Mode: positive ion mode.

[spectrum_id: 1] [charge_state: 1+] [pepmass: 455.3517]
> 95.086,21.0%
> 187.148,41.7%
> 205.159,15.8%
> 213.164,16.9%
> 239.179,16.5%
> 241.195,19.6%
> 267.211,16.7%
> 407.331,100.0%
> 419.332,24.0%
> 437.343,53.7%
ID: Unknown. It comes off at 5.4 min.

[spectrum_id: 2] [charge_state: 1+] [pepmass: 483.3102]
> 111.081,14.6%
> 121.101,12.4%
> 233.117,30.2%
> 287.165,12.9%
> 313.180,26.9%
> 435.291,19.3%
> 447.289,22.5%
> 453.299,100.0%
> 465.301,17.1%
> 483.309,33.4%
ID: Composition C30H43O5+; not identified further. Confidence 1.00. It comes off at 5.3 min.
Peak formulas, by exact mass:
  m/z 483.309 C30H43O5+ (precursor)
  m/z 465.301 C30H41O4+
  m/z 453.299 C29H41O4+
  m/z 447.289 C30H39O3+
  m/z 435.291 C29H39O3+
  m/z 313.180 C20H25O3+
  m/z 287.165 C18H23O3+
  m/z 233.117 C14H17O3+
  m/z 121.101 C9H13+
  m/z 111.081 C7H11O+

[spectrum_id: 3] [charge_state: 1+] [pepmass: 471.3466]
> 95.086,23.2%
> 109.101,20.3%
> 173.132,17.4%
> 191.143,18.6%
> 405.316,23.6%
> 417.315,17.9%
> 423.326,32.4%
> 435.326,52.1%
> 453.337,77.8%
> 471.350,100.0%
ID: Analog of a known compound (CC1CCC2(C(=O)O)CCC3(C)C(=CCC4C5(C)C(O)C(O)C(O)C(C)(C)C5CCC43C)C2C1(C)O); mass difference -34.0055, -H2O2. That gives C30H46O4 ([M+H]+). The scaffold is a hypothesis. It comes off at 5.0 min.
Peak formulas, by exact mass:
  m/z 471.350 C30H47O4+ (precursor)
  m/z 453.337 C30H45O3+
  m/z 435.326 C30H43O2+
  m/z 423.326 C29H43O2+
  m/z 417.315 C30H41O+
  m/z 405.316 C29H41O+
  m/z 191.143 C13H19O+
  m/z 173.132 C13H17+
  m/z 95.086 C7H11+

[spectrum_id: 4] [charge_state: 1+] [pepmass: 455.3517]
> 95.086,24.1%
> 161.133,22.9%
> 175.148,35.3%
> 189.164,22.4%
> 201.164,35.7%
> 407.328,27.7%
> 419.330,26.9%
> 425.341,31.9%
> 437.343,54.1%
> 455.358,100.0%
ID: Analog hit: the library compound | C=C(C)C1CCC2(C(=O)O)CCC3(C)C(CCC4C5(C)CCC(=O)C(C)(C)C5C(O)CC43C)C12 | [M+H]+ | delta -15.9949 | -O. Ion C30H47O3+, neutral C30H46O3. The formula is firmer than the structure. It comes off at 5.1 min.
Peak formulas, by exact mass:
  m/z 455.358 C30H47O3+ (precursor)
  m/z 437.343 C30H45O2+
  m/z 419.330 C30H43O+
  m/z 201.164 C15H21+
  m/z 189.164 C14H21+
  m/z 175.148 C13H19+
  m/z 161.133 C12H17+
  m/z 95.086 C7H11+

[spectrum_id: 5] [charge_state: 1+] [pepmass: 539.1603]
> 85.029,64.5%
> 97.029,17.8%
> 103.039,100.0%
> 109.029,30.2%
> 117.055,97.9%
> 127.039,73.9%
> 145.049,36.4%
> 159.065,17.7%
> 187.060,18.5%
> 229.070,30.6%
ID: Composition C21H31O16+; not identified further. Confidence 0.97. It comes off at 5.4 min.
Peak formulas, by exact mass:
  m/z 229.070 C10H13O6+
  m/z 187.060 C8H11O5+
  m/z 159.065 C7H11O4+
  m/z 127.039 C6H7O3+
  m/z 117.055 C5H9O3+
  m/z 109.029 C6H5O2+
  m/z 103.039 C4H7O3+
  m/z 97.029 C5H5O2+
  m/z 85.029 C4H5O2+

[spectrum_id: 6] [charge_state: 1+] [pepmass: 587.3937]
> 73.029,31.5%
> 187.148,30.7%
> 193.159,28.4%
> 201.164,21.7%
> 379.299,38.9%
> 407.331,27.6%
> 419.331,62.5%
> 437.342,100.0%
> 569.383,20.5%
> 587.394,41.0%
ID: Composition C35H55O7+; not identified further. Class: Prenol lipids. Confidence 1.00. It comes off at 5.4 min.
Peak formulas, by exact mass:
  m/z 587.394 C35H55O7+ (precursor)
  m/z 569.383 C35H53O6+
  m/z 437.342 C30H45O2+
  m/z 419.331 C30H43O+
  m/z 407.331 C29H43O+
  m/z 379.299 C27H39O+
  m/z 201.164 C15H21+
  m/z 193.159 C13H21O+
  m/z 187.148 C14H19+
  m/z 73.029 C3H5O2+

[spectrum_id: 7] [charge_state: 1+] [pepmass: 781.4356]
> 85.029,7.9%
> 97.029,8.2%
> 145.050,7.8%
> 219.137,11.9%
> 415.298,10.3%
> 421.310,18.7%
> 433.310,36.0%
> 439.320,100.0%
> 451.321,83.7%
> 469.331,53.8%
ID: Composition C41H65O14+; not identified further. Confidence 0.99. It comes off at 5.1 min.
Peak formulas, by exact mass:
  m/z 469.331 C30H45O4+
  m/z 451.321 C30H43O3+
  m/z 439.320 C29H43O3+
  m/z 433.310 C30H41O2+
  m/z 421.310 C29H41O2+
  m/z 415.298 C30H39O+
  m/z 97.029 C5H5O2+
  m/z 85.029 C4H5O2+

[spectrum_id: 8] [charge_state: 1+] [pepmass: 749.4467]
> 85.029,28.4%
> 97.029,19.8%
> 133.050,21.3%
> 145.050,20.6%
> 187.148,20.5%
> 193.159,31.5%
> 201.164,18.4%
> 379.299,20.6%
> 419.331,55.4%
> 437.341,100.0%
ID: Composition C41H65O12+; not identified further. Class: Prenol lipids. Confidence 0.99. It comes off at 5.4 min.
Peak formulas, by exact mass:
  m/z 437.341 C30H45O2+
  m/z 419.331 C30H43O+
  m/z 379.299 C27H39O+
  m/z 201.164 C15H21+
  m/z 193.159 C13H21O+
  m/z 187.148 C14H19+
  m/z 133.050 C5H9O4+
  m/z 97.029 C5H5O2+
  m/z 85.029 C4H5O2+

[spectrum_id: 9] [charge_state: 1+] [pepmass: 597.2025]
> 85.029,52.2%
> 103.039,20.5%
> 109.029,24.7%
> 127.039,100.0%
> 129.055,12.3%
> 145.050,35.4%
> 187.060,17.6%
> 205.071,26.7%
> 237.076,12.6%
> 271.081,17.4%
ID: Composition C24H37O17+; not identified further. Confidence 0.97. It comes off at 5.4 min.
Peak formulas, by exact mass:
  m/z 271.081 C12H15O7+
  m/z 237.076 C12H13O5+
  m/z 205.071 C8H13O6+
  m/z 187.060 C8H11O5+
  m/z 129.055 C6H9O3+
  m/z 127.039 C6H7O3+
  m/z 109.029 C6H5O2+
  m/z 103.039 C4H7O3+
  m/z 85.029 C4H5O2+

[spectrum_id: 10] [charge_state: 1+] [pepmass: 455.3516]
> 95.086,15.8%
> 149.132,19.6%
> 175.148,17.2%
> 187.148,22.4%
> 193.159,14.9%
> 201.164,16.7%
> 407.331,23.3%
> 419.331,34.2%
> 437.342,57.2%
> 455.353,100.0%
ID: Composition C30H47O3+; not identified further. Confidence 1.00. It comes off at 5.4 min.
Peak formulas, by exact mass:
  m/z 455.353 C30H47O3+ (precursor)
  m/z 437.342 C30H45O2+
  m/z 419.331 C30H43O+
  m/z 407.331 C29H43O+
  m/z 201.164 C15H21+
  m/z 193.159 C13H21O+
  m/z 187.148 C14H19+
  m/z 175.148 C13H19+
  m/z 149.132 C11H17+
  m/z 95.086 C7H11+

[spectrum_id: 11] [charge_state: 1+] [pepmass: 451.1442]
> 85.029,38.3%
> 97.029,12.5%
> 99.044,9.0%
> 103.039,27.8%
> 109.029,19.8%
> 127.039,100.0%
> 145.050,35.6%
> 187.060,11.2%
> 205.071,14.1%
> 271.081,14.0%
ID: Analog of Licoagroside B (Cc1occc(=O)c1OC1OC(COC(=O)CC(C)(O)CC(=O)O)C(O)C(O)C1O); mass difference +18.0106, +H2O. Ion formula C18H27O13+. Reads as water added: a hydrated form, or a less dehydrated ion of the same compound. The link is tentative. It comes off at 5.5 min.
Peak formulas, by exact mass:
  m/z 271.081 C12H15O7+
  m/z 205.071 C8H13O6+
  m/z 187.060 C8H11O5+
  m/z 127.039 C6H7O3+
  m/z 109.029 C6H5O2+
  m/z 103.039 C4H7O3+
  m/z 99.044 C5H7O2+
  m/z 97.029 C5H5O2+
  m/z 85.029 C4H5O2+

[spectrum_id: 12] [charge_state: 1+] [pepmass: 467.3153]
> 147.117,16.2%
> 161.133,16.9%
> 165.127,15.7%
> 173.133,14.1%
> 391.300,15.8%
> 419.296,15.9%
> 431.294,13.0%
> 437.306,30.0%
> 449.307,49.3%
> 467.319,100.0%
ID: Composition C30H43O4+; not identified further. Confidence 0.98. It comes off at 5.1 min.
Peak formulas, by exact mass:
  m/z 467.319 C30H43O4+ (precursor)
  m/z 449.307 C30H41O3+
  m/z 437.306 C29H41O3+
  m/z 431.294 C30H39O2+
  m/z 419.296 C29H39O2+
  m/z 391.300 C28H39O+
  m/z 173.133 C13H17+
  m/z 165.127 C11H17O+
  m/z 161.133 C12H17+
  m/z 147.117 C11H15+

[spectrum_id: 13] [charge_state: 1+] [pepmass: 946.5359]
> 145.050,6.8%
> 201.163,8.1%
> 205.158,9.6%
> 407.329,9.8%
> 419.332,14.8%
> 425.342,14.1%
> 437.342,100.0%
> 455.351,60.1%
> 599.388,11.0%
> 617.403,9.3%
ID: Likely formula C47H76O18 ([M+NH4]+, ion C47H80NO18+). Class: Prenol lipids. Confidence 0.96. It comes off at 5.1 min.
Peak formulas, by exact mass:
  m/z 455.351 C30H47O3+
  m/z 437.342 C30H45O2+
  m/z 425.342 C29H45O2+
  m/z 419.332 C30H43O+
  m/z 205.158 C14H21O+

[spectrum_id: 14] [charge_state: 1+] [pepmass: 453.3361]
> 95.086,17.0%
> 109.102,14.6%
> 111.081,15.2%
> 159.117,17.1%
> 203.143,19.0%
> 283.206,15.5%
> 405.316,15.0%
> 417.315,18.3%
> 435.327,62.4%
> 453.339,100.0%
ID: Composition C30H45O3+; not identified further. Possibly formed in the source. Confidence 1.00. It comes off at 5.0 min.
Peak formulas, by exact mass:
  m/z 453.339 C30H45O3+ (precursor)
  m/z 435.327 C30H43O2+
  m/z 417.315 C30H41O+
  m/z 405.316 C29H41O+
  m/z 283.206 C20H27O+
  m/z 203.143 C14H19O+
  m/z 159.117 C12H15+
  m/z 111.081 C7H11O+
  m/z 109.102 C8H13+
  m/z 95.086 C7H11+

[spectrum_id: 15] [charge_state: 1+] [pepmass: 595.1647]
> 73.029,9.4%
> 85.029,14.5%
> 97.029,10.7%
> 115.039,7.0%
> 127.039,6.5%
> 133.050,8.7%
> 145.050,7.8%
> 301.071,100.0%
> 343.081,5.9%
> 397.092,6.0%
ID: Composition C27H31O15+; not identified further. Class: Flavonoids. Confidence 1.00. It comes off at 5.4 min.
Peak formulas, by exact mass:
  m/z 397.092 C21H17O8+
  m/z 343.081 C18H15O7+
  m/z 301.071 C16H13O6+
  m/z 133.050 C5H9O4+
  m/z 127.039 C6H7O3+
  m/z 115.039 C5H7O3+
  m/z 97.029 C5H5O2+
  m/z 85.029 C4H5O2+
  m/z 73.029 C3H5O2+

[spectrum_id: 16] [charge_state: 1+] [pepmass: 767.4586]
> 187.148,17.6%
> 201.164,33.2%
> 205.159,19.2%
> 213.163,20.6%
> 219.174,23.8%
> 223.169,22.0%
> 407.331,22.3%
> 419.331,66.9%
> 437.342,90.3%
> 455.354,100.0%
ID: Composition C41H67O13+; not identified further. Class: Prenol lipids. Confidence 1.00. It comes off at 5.2 min.
Chance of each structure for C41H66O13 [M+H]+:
  CC1(C)CCC23COC4(C=CC5C6(C)CCC(OC7OCC(O)C(O)C7OC7OC(CO)C(O)C(O)C7O)C(C)(CO)C6CCC5(C)C4(C)CC2O)C3C1 (in silico), p=0.10
  none of these, p=0.90
Peak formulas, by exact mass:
  m/z 455.354 C30H47O3+
  m/z 437.342 C30H45O2+
  m/z 419.331 C30H43O+
  m/z 407.331 C29H43O+
  m/z 223.169 C14H23O2+
  m/z 219.174 C15H23O+
  m/z 205.159 C14H21O+
  m/z 201.164 C15H21+
  m/z 187.148 C14H19+

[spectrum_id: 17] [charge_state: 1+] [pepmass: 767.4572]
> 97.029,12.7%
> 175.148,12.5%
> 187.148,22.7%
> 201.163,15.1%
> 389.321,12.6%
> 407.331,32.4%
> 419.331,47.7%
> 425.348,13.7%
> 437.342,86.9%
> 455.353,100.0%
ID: Composition C41H67O13+; not identified further. Class: Prenol lipids. Confidence 1.00. It comes off at 5.4 min.
Chance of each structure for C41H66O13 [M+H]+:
  CC1(C)CCC23COC4(C=CC5C6(C)CCC(OC7OCC(O)C(O)C7OC7OC(CO)C(O)C(O)C7O)C(C)(CO)C6CCC5(C)C4(C)CC2O)C3C1 (in silico), p=0.10
  none of these, p=0.90
Peak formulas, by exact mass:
  m/z 455.353 C30H47O3+
  m/z 437.342 C30H45O2+
  m/z 419.331 C30H43O+
  m/z 407.331 C29H43O+
  m/z 389.321 C29H41+
  m/z 201.163 C15H21+
  m/z 187.148 C14H19+
  m/z 175.148 C13H19+
  m/z 97.029 C5H5O2+

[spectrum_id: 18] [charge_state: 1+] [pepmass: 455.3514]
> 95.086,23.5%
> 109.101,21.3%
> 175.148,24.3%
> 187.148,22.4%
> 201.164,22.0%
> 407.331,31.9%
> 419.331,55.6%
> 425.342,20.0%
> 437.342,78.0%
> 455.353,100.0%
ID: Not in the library, but it fragments like a known compound (C=C(C)C1CCC2(C(=O)O)CCC3(C)C(CCC4C5(C)CCC(=O)C(C)(C)C5C(O)CC43C)C12) offset by -15.9949 = -O. So [M+H]+ of C30H46O3. The link is tentative. May be an in-source fragment of scan 16. It comes off at 5.2 min.
Peak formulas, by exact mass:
  m/z 455.353 C30H47O3+ (precursor)
  m/z 437.342 C30H45O2+
  m/z 419.331 C30H43O+
  m/z 407.331 C29H43O+
  m/z 201.164 C15H21+
  m/z 187.148 C14H19+
  m/z 175.148 C13H19+
  m/z 109.101 C8H13+
  m/z 95.086 C7H11+

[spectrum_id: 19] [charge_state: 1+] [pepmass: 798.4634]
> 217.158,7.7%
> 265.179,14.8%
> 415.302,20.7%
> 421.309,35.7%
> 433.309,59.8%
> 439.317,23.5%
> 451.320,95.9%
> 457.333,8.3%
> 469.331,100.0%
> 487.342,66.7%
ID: Likely formula C41H64O14 ([M+NH4]+, ion C41H68NO14+). Confidence 0.98. It comes off at 5.2 min.
Peak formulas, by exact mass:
  m/z 487.342 C30H47O5+
  m/z 469.331 C30H45O4+
  m/z 457.333 C29H45O4+
  m/z 451.320 C30H43O3+
  m/z 433.309 C30H41O2+
  m/z 421.309 C29H41O2+
  m/z 415.302 C30H39O+
  m/z 265.179 C16H25O3+

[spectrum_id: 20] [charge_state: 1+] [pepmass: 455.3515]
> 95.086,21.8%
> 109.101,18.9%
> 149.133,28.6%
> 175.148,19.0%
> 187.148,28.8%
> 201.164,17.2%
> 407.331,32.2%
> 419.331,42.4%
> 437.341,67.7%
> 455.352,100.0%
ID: Composition C30H47O3+; not identified further. Confidence 1.00. Co-elutes with scan 17, which gives this ion as a fragment: possibly formed in the source. It comes off at 5.4 min.
Peak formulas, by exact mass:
  m/z 455.352 C30H47O3+ (precursor)
  m/z 437.341 C30H45O2+
  m/z 419.331 C30H43O+
  m/z 407.331 C29H43O+
  m/z 201.164 C15H21+
  m/z 187.148 C14H19+
  m/z 175.148 C13H19+
  m/z 149.133 C11H17+
  m/z 109.101 C8H13+
  m/z 95.086 C7H11+

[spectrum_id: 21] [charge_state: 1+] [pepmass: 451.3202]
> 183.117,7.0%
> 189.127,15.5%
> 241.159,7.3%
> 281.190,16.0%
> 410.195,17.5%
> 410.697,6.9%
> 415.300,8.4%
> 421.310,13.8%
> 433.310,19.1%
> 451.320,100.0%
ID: Composition C30H43O3+; not identified further. Confidence 1.00. It comes off at 5.1 min.
Peak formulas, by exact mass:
  m/z 451.320 C30H43O3+ (precursor)
  m/z 433.310 C30H41O2+
  m/z 421.310 C29H41O2+
  m/z 415.300 C30H39O+
  m/z 281.190 C20H25O+
  m/z 241.159 C17H21O+
  m/z 189.127 C13H17O+
  m/z 183.117 C14H15+

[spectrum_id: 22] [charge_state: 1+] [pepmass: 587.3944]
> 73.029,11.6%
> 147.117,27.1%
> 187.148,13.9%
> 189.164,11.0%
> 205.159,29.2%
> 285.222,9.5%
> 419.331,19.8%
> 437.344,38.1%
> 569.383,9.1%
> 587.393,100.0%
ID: Composition C35H55O7+; not identified further. Class: Prenol lipids. Confidence 1.00. It comes off at 5.4 min.
Peak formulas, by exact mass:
  m/z 587.393 C35H55O7+ (precursor)
  m/z 569.383 C35H53O6+
  m/z 437.344 C30H45O2+
  m/z 419.331 C30H43O+
  m/z 285.222 C20H29O+
  m/z 205.159 C14H21O+
  m/z 189.164 C14H21+
  m/z 187.148 C14H19+
  m/z 147.117 C11H15+
  m/z 73.029 C3H5O2+

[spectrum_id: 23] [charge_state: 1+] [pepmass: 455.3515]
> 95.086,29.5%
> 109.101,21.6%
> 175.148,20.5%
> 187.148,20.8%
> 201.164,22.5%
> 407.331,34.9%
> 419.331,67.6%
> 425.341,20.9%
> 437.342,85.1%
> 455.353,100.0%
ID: Composition C30H47O3+; not identified further. Class: Prenol lipids. Possibly formed in the source. Confidence 1.00. It comes off at 5.2 min.
Peak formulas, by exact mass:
  m/z 455.353 C30H47O3+ (precursor)
  m/z 437.342 C30H45O2+
  m/z 425.341 C29H45O2+
  m/z 419.331 C30H43O+
  m/z 407.331 C29H43O+
  m/z 201.164 C15H21+
  m/z 187.148 C14H19+
  m/z 175.148 C13H19+
  m/z 109.101 C8H13+
  m/z 95.086 C7H11+

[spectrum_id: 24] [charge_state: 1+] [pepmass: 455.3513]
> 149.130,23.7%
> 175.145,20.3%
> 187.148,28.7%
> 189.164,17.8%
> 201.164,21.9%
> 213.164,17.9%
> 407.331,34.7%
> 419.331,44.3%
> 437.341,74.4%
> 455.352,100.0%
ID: Composition C30H47O3+; not identified further. Possibly formed in the source. Confidence 1.00. It comes off at 5.4 min.
Peak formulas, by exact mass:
  m/z 455.352 C30H47O3+ (precursor)
  m/z 437.341 C30H45O2+
  m/z 419.331 C30H43O+
  m/z 407.331 C29H43O+
  m/z 213.164 C16H21+
  m/z 201.164 C15H21+
  m/z 189.164 C14H21+
  m/z 187.148 C14H19+

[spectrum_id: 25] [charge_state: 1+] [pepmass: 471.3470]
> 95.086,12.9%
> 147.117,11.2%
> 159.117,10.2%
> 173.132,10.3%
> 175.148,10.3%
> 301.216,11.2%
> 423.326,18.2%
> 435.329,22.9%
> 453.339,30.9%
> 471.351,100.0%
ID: Unknown. It comes off at 5.3 min.

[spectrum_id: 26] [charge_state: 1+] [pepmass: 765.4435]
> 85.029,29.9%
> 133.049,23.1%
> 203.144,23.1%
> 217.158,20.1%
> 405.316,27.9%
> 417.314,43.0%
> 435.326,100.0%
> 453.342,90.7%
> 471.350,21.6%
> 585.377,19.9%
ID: Composition C41H65O13+; not identified further. Confidence 1.00. It comes off at 5.0 min.
Peak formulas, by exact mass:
  m/z 585.377 C35H53O7+
  m/z 471.350 C30H47O4+
  m/z 453.342 C23H49O8+
  m/z 435.326 C30H43O2+
  m/z 417.314 C30H41O+
  m/z 405.316 C29H41O+
  m/z 217.158 C15H21O+
  m/z 203.144 C14H19O+
  m/z 133.049 C5H9O4+
  m/z 85.029 C4H5O2+

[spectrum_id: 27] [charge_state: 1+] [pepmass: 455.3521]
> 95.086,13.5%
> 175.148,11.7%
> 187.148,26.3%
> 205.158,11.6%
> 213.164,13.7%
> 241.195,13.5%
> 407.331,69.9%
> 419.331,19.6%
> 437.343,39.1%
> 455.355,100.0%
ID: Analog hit: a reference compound | C=C(C)C1CCC2(C(=O)O)CCC3(C)C(CCC4C5(C)CCC(=O)C(C)(C)C5C(O)CC43C)C12 | [M+H]+ | delta -15.9949 | -O. That gives C30H46O3 ([M+H]+). The formula is firmer than the structure. It comes off at 5.3 min.
Peak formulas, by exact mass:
  m/z 455.355 C30H47O3+ (precursor)
  m/z 437.343 C30H45O2+
  m/z 419.331 C30H43O+
  m/z 407.331 C29H43O+
  m/z 213.164 C16H21+
  m/z 205.158 C14H21O+
  m/z 187.148 C14H19+
  m/z 175.148 C13H19+
  m/z 95.086 C7H11+

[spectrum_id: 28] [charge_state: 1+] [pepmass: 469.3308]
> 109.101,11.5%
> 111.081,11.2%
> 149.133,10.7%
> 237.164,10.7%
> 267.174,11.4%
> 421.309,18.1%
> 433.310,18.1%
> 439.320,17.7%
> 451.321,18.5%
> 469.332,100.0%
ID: Composition C30H45O4+; not identified further. Confidence 1.00. It comes off at 5.2 min.
Peak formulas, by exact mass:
  m/z 469.332 C30H45O4+ (precursor)
  m/z 451.321 C30H43O3+
  m/z 439.320 C29H43O3+
  m/z 433.310 C30H41O2+
  m/z 421.309 C29H41O2+
  m/z 267.174 C19H23O+
  m/z 237.164 C18H21+
  m/z 149.133 C11H17+
  m/z 111.081 C7H11O+
  m/z 109.101 C8H13+

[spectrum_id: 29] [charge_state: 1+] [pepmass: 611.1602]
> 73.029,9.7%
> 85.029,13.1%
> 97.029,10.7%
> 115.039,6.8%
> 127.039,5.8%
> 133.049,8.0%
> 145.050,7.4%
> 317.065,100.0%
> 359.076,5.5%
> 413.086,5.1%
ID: Composition C27H31O16+; not identified further. Class: Flavonoids. Confidence 0.99. It comes off at 5.2 min.
Peak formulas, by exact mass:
  m/z 413.086 C21H17O9+
  m/z 359.076 C18H15O8+
  m/z 317.065 C16H13O7+
  m/z 133.049 C5H9O4+
  m/z 127.039 C6H7O3+
  m/z 115.039 C5H7O3+
  m/z 97.029 C5H5O2+
  m/z 85.029 C4H5O2+
  m/z 73.029 C3H5O2+

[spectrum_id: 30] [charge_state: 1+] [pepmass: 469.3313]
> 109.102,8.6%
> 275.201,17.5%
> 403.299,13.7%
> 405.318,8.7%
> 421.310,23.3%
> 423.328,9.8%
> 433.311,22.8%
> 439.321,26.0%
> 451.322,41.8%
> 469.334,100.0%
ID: Composition C30H45O4+; not identified further. Confidence 1.00. It comes off at 5.3 min.
Peak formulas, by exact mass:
  m/z 469.334 C30H45O4+ (precursor)
  m/z 451.322 C30H43O3+
  m/z 439.321 C29H43O3+
  m/z 433.311 C30H41O2+
  m/z 423.328 C29H43O2+
  m/z 421.310 C29H41O2+
  m/z 405.318 C29H41O+
  m/z 403.299 C29H39O+
  m/z 275.201 C18H27O2+
  m/z 109.102 C8H13+

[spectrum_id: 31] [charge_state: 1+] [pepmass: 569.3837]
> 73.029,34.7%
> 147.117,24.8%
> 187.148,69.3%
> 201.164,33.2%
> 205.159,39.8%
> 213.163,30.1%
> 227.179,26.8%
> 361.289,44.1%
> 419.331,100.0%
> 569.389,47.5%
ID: Composition C35H53O6+; not identified further. Class: Prenol lipids. Confidence 1.00. It comes off at 5.4 min.
Peak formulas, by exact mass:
  m/z 569.389 C35H53O6+ (precursor)
  m/z 419.331 C30H43O+
  m/z 361.289 C27H37+
  m/z 227.179 C17H23+
  m/z 213.163 C16H21+
  m/z 205.159 C14H21O+
  m/z 201.164 C15H21+
  m/z 187.148 C14H19+
  m/z 147.117 C11H15+
  m/z 73.029 C3H5O2+

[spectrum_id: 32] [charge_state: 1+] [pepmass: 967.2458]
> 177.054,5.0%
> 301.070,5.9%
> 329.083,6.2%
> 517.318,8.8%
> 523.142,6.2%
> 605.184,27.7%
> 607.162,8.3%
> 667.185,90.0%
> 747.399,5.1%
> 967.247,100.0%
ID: Likely formula C44H48O23 ([M+Na]+, ion C44H48NaO23+). Class: Flavonoids. Confidence 0.93. It comes off at 5.4 min.
Peak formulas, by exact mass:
  m/z 967.247 C44H48NaO23+ (precursor)
  m/z 329.083 C21H13O4+
  m/z 177.054 C10H9O3+

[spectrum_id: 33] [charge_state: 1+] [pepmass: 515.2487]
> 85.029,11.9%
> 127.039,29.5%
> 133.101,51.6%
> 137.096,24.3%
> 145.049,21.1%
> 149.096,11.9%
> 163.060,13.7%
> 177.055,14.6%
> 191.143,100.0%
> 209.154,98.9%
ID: Composition C25H39O11+; not identified further. Class: Saccharolipids. Confidence 1.00. It comes off at 5.1 min.
Peak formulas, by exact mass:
  m/z 209.154 C13H21O2+
  m/z 191.143 C13H19O+
  m/z 177.055 C10H9O3+
  m/z 163.060 C6H11O5+
  m/z 149.096 C10H13O+
  m/z 137.096 C9H13O+
  m/z 133.101 C10H13+
  m/z 127.039 C6H7O3+
  m/z 85.029 C4H5O2+

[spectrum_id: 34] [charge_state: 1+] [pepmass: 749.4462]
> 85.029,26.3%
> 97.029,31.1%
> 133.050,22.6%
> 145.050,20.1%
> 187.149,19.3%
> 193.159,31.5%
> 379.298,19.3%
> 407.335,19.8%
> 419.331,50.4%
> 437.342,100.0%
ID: Composition C41H65O12+; not identified further. Class: Prenol lipids. Confidence 0.99. It comes off at 5.4 min.
Peak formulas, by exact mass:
  m/z 437.342 C30H45O2+
  m/z 419.331 C30H43O+
  m/z 193.159 C13H21O+
  m/z 187.149 C14H19+
  m/z 133.050 C5H9O4+
  m/z 97.029 C5H5O2+
  m/z 85.029 C4H5O2+

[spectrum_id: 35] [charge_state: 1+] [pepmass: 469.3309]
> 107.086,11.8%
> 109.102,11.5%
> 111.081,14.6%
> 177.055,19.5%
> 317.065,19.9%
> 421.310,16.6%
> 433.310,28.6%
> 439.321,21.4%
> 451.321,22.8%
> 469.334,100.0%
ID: Composition C30H45O4+; not identified further. Confidence 1.00. It comes off at 5.2 min.
Peak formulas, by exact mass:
  m/z 469.334 C30H45O4+ (precursor)
  m/z 451.321 C30H43O3+
  m/z 439.321 C29H43O3+
  m/z 433.310 C30H41O2+
  m/z 421.310 C29H41O2+
  m/z 177.055 C10H9O3+
  m/z 111.081 C7H11O+
  m/z 109.102 C8H13+
  m/z 107.086 C8H11+

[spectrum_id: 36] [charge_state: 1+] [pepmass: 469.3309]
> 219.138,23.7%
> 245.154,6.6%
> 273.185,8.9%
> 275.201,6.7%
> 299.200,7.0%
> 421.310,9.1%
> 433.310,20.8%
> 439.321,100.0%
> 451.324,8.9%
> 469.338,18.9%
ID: Composition C30H45O4+; not identified further. Class: Prenol lipids. Confidence 1.00. It comes off at 5.2 min.
Peak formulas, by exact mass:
  m/z 469.338 C30H45O4+ (precursor)
  m/z 451.324 C30H43O3+
  m/z 439.321 C29H43O3+
  m/z 433.310 C30H41O2+
  m/z 421.310 C29H41O2+
  m/z 299.200 C20H27O2+
  m/z 275.201 C18H27O2+
  m/z 273.185 C18H25O2+
  m/z 245.154 C16H21O2+
  m/z 219.138 C14H19O2+

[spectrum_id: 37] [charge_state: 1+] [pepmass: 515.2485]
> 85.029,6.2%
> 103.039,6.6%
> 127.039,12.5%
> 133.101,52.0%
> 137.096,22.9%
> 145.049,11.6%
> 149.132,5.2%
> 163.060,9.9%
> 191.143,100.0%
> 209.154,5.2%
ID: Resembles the [M+H]+ spectrum of a known compound (CC1=C(C=CC(C)OC2OC(CO)C(O)C(O)C2OC2OCC(O)(CO)C2O)C(C)(C)CC(=O)C1, m/z 503.2487); the precursor differs by +C. Formula C25H38O11, [M+H]+. The link is tentative. It comes off at 5.2 min.
Peak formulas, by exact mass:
  m/z 209.154 C13H21O2+
  m/z 191.143 C13H19O+
  m/z 149.132 C11H17+
  m/z 137.096 C9H13O+
  m/z 133.101 C10H13+
  m/z 85.029 C4H5O2+

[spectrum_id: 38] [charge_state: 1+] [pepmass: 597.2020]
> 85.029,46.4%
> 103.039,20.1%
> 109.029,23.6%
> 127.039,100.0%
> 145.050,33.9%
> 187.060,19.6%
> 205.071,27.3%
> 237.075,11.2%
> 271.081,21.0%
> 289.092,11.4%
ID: Composition C24H37O17+; not identified further. Confidence 0.97. It comes off at 5.5 min.
Peak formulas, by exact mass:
  m/z 289.092 C12H17O8+
  m/z 271.081 C12H15O7+
  m/z 237.075 C12H13O5+
  m/z 205.071 C8H13O6+
  m/z 187.060 C8H11O5+
  m/z 127.039 C6H7O3+
  m/z 109.029 C6H5O2+
  m/z 103.039 C4H7O3+
  m/z 85.029 C4H5O2+

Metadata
Organism or sample type: Anthyllis vulneraria
Mass spectrometer: Orbitrap Fusion
Setting: botanical garden, adult live plants
Dataset: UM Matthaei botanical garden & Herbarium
Keywords: Plant peptides
